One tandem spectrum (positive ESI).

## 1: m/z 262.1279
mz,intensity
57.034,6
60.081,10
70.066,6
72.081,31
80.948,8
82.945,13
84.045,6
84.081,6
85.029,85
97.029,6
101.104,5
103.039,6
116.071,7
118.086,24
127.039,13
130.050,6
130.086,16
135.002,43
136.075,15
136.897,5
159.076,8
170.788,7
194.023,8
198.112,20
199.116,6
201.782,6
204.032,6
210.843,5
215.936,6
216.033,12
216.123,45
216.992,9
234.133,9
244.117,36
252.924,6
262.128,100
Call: Fragments are those of a acylcarnitine. Mass fits CAR 4:1;O2, C11H19NO6, as [M+H]+. The places of the oxygens and of any double bond are not determined. Eluted at 19 s.
Fragment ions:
- 262.128: C11H20NO6+ (precursor)
- 244.117: C11H18NO5+ (loss of H2O)
- 234.133: C10H20NO5+ (loss of CO)
- 216.123: C10H18NO4+ (loss of CH2O2)
- 198.112: C10H16NO3+ (loss of CH2O2 + H2O)
- 136.075: C8H10NO+
- 130.086: C6H12NO2+
- 130.050: C5H8NO3+
- 127.039: C6H7O3+
- 118.086: C5H12NO2+
- 116.071: C5H10NO2+
- 103.039: C4H7O3+
- 97.029: C5H5O2+
- 85.029: C4H5O2+
- 84.081: C5H10N+
- 84.045: C4H6NO+
- 72.081: C4H10N+
- 70.066: C4H8N+
- 60.081: C3H10N+
- 57.034: C3H5O+

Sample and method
Organism: Homo sapiens
MS platform: Q Exactive
Study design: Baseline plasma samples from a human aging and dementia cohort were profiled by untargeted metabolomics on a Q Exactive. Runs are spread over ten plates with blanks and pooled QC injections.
Material: blood plasma
Data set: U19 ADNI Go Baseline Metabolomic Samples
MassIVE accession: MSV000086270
